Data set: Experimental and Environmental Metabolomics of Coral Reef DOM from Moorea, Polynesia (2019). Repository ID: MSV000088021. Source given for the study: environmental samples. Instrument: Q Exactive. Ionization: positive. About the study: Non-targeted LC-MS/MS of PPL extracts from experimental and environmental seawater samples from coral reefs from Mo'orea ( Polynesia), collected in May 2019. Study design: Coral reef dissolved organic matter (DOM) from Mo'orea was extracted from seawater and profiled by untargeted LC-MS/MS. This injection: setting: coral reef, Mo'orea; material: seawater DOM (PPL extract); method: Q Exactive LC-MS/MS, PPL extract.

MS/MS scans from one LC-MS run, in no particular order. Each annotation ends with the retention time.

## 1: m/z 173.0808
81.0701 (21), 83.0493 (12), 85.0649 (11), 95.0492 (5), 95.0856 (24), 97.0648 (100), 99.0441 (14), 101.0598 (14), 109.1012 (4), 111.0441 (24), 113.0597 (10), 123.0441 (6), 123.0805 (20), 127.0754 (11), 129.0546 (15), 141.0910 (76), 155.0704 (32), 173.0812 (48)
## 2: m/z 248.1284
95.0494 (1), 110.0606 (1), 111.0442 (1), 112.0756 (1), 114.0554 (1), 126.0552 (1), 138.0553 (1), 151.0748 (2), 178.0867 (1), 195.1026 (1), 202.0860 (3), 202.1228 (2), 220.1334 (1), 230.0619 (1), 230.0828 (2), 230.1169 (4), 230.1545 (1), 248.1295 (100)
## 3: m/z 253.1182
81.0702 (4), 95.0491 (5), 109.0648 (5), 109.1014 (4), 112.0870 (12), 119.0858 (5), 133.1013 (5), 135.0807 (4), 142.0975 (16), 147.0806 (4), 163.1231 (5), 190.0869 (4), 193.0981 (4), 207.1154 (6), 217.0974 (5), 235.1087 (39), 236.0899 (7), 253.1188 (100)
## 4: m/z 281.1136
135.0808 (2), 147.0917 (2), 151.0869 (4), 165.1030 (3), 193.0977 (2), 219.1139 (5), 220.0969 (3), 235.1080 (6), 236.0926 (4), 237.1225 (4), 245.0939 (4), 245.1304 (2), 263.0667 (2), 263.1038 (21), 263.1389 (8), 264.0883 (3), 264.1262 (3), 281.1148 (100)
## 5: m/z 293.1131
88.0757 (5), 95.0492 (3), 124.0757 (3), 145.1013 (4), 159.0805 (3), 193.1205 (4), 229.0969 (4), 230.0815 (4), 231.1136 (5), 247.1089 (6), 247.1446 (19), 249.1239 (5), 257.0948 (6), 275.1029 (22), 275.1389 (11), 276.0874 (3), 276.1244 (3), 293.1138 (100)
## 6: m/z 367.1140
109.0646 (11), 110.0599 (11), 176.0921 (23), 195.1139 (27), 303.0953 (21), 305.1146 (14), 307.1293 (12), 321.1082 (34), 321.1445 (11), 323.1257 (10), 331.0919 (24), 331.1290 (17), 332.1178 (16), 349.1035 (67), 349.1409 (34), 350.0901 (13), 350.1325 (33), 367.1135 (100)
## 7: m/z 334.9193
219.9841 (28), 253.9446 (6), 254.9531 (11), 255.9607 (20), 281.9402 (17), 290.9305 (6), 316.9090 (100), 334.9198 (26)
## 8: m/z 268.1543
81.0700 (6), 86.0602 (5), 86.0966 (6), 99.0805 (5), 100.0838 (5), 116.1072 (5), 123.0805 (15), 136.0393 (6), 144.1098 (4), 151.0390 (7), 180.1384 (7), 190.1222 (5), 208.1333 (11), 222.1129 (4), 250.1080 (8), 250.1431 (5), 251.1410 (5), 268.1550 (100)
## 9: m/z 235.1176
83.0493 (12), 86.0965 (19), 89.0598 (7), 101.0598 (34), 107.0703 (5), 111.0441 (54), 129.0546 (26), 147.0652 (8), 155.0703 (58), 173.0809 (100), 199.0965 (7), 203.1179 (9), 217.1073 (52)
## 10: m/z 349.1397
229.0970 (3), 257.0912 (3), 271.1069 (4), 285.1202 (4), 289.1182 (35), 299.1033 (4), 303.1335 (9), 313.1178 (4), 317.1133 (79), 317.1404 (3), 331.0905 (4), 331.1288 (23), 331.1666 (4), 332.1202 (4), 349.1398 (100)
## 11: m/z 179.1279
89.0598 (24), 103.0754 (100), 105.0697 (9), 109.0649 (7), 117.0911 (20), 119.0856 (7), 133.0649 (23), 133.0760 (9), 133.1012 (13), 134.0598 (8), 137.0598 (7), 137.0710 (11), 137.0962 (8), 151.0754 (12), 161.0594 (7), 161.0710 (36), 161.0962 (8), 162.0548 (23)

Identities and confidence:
1 (173.0808): Composition C8H13O4+; not identified further. May be an in-source fragment. (p = 1.00). Eluted at 215 s.
Annotated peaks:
81.0701 C6H9+ (loss of C2H4O4)
83.0493 C5H7O+ (loss of C3H6O3)
85.0649 C5H9O+ (loss of C3H4O3)
95.0492 C6H7O+ (loss of C2H6O3)
95.0856 C7H11+ (loss of CH2O4)
97.0648 C6H9O+ (loss of C2H4O3)
99.0441 C5H7O2+ (loss of C3H6O2)
101.0598 C5H9O2+ (loss of C3H4O2)
111.0441 C6H7O2+ (loss of C2H6O2)
113.0597 C6H9O2+ (loss of C2H4O2)
123.0441 C7H7O2+ (loss of CH6O2)
127.0754 C7H11O2+ (loss of CH2O2)
129.0546 C6H9O3+ (loss of C2H4O)
155.0704 C8H11O3+ (loss of H2O)
173.0812 C8H13O4+ precursor
2 (248.1284): Composition C14H18NO3+; not identified further. (p = 0.99). Eluted at 62 s.
Annotated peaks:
95.0494 C6H7O+ (loss of C8H11NO2)
110.0606 C6H8NO+ (loss of C8H10O2)
111.0442 C6H7O2+ (loss of C8H11NO)
112.0756 C6H10NO+ (loss of C8H8O2)
114.0554 C5H8NO2+ (loss of C9H10O)
126.0552 C6H8NO2+ (loss of C8H10O)
138.0553 C7H8NO2+ (loss of C7H10O)
151.0748 C9H11O2+ (loss of C5H7NO)
178.0867 C10H12NO2+ (loss of C4H6O)
195.1026 C11H15O3+ (loss of C3H3N)
202.0860 C12H12NO2+ (loss of C2H6O)
202.1228 C13H16NO+ (loss of CH2O2)
220.1334 C13H18NO2+ (loss of CO)
230.1169 C14H16NO2+ (loss of H2O)
248.1295 C14H18NO3+ precursor
3 (253.1182): Composition C12H17N2O4+; not identified further. (p = 0.98). Eluted at 91 s.
Annotated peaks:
81.0702 C6H9+ (loss of C6H8N2O4)
95.0491 C6H7O+ (loss of C6H10N2O3)
109.0648 C7H9O+ (loss of C5H8N2O3)
109.1014 C8H13+ (loss of C4H4N2O4)
119.0858 C9H11+ (loss of C3H6N2O4)
133.1013 C10H13+ (loss of C2H4N2O4)
135.0807 C9H11O+ (loss of C3H6N2O3)
147.0806 C10H11O+ (loss of C2H6N2O3)
163.1231 C10H15N2+ (loss of C2H2O4)
190.0869 C11H12NO2+ (loss of CH5NO2)
193.0981 C10H13N2O2+ (loss of C2H4O2)
217.0974 C12H13N2O2+ (loss of 2 H2O)
235.1087 C12H15N2O3+ (loss of H2O)
253.1188 C12H17N2O4+ precursor
4 (281.1136): Composition C13H17N2O5+; not identified further. (p = 1.00). Eluted at 61 s.
Annotated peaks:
135.0808 C9H11O+ (loss of C4H6N2O4)
147.0917 C9H11N2+ (loss of C4H6O5)
151.0869 C8H11N2O+ (loss of C5H6O4)
165.1030 C9H13N2O+ (loss of C4H4O4)
193.0977 C10H13N2O2+ (loss of C3H4O3)
219.1139 C12H15N2O2+ (loss of CH2O3)
220.0969 C12H14NO3+ (loss of CH3NO2)
235.1080 C12H15N2O3+ (loss of CH2O2)
236.0926 C12H14NO4+ (loss of CH3NO)
263.1038 C13H15N2O4+ (loss of H2O)
281.1148 C13H17N2O5+ precursor
5 (293.1131): Composition C14H17N2O5+; not identified further. (p = 0.97). Eluted at 105 s.
Annotated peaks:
88.0757 C4H10NO+
95.0492 C6H7O+ (loss of C8H10N2O4)
124.0757 C7H10NO+ (loss of C7H7NO4)
145.1013 C11H13+ (loss of C3H4N2O5)
159.0805 C11H11O+ (loss of C3H6N2O4)
229.0969 C13H13N2O2+ (loss of CH2O2 + H2O)
230.0815 C13H12NO3+ (loss of CH5NO2)
231.1136 C13H15N2O2+ (loss of CH2O3)
249.1239 C13H17N2O3+ (loss of CO2)
275.1029 C14H15N2O4+ (loss of H2O)
276.0874 C14H14NO5+ (loss of NH3)
293.1138 C14H17N2O5+ precursor
6 (367.1140): Composition C16H19N2O8+; not identified further. Eluted at 59 s.
Annotated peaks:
109.0646 C7H9O+
110.0599 C6H8NO+
176.0921 C7H14NO4+ (loss of C9H5NO4)
303.0953 C12H17NO8+•
321.1082 C15H17N2O6+ (loss of CH2O2)
331.0919 C16H15N2O6+ (loss of 2 H2O)
349.1035 C16H17N2O7+ (loss of H2O)
367.1135 C16H19N2O8+ precursor
7 (334.9193): C13H7Cl4O2+; most likely C13H6Cl4O2 as [M+H]+. No structure assigned. Eluted at 4 s.
Annotated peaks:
219.9841 C12H6Cl2+•
254.9531 C12H6Cl3+ (loss of CHClO2)
255.9607 C12H7Cl3+•
281.9402 C13H5Cl3O+•
290.9305 C12H7Cl4+ (loss of CO2)
316.9090 C13H5Cl4O+ (loss of H2O)
334.9198 C13H7Cl4O2+ precursor
8 (268.1543): Composition C14H22NO4+; not identified further. Eluted at 235 s.
Annotated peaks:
81.0700 C6H9+ (loss of C8H13NO4)
86.0602 C4H8NO+ (loss of C10H14O3)
86.0966 C5H12N+ (loss of C9H10O4)
99.0805 C6H11O+ (loss of C8H11NO3)
116.1072 C6H14NO+ (loss of C8H8O3)
123.0805 C8H11O+ (loss of C6H11NO3)
136.0393 C7H6NO2+ (loss of C7H16O2)
151.0390 C8H7O3+ (loss of C6H15NO)
180.1384 C11H18NO+ (loss of C3H4O3)
190.1222 C12H16NO+ (loss of C2H6O3)
208.1333 C12H18NO2+ (loss of C2H4O2)
222.1129 C12H16NO3+ (loss of C2H6O)
250.1431 C14H20NO3+ (loss of H2O)
268.1550 C14H22NO4+ precursor
9 (235.1176): Formula C10H18O6 ([M+H]+), rings plus double bonds: 2. No structure assigned. Eluted at 215 s.
Annotated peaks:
83.0493 C5H7O+ (loss of C5H12O5)
89.0598 C4H9O2+ (loss of C6H10O4)
101.0598 C5H9O2+ (loss of C5H10O4)
107.0703 C4H11O3+ (loss of C6H8O3)
111.0441 C6H7O2+ (loss of C4H12O4)
129.0546 C6H9O3+ (loss of C4H10O3)
147.0652 C6H11O4+ (loss of C4H8O2)
155.0703 C8H11O3+ (loss of C2H8O3)
173.0809 C8H13O4+ (loss of C2H6O2)
199.0965 C10H15O4+ (loss of 2 H2O)
217.1073 C10H17O5+ (loss of H2O)
10 (349.1397): C17H21N2O6+; most likely C17H20N2O6 as [M+H]+. No structure assigned. Eluted at 152 s.
Annotated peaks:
229.0970 C13H13N2O2+ (loss of C4H8O4)
257.0912 C14H13N2O3+ (loss of C3H8O3)
271.1069 C15H15N2O3+ (loss of C2H6O3)
289.1182 C15H17N2O4+ (loss of C2H4O2)
299.1033 C16H15N2O4+ (loss of CH6O2)
303.1335 C16H19N2O4+ (loss of CH2O2)
313.1178 C17H17N2O4+ (loss of 2 H2O)
317.1133 C16H17N2O5+ (loss of CH4O)
331.1288 C17H19N2O5+ (loss of H2O)
349.1398 C17H21N2O6+ precursor
11 (179.1279): C8H19O4+; most likely C8H18O4 as [M+H]+. No structure assigned. Eluted at 161 s.
Structure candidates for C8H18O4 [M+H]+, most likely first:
2-(2-(2-ethoxyethoxy)ethoxy)ethanol, COCCOCCOCCOC: 0.13
3-[3-(2-hydroxyethoxy)propoxy]propan-1-ol, OCCCOCCCOCCO: 0.04
other: 0.83
Annotated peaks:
89.0598 C4H9O2+ (loss of C4H10O2)
103.0754 C5H11O2+ (loss of C3H8O2)
109.0649 C7H9O+ (loss of CH10O3)
117.0911 C6H13O2+ (loss of C2H6O2)
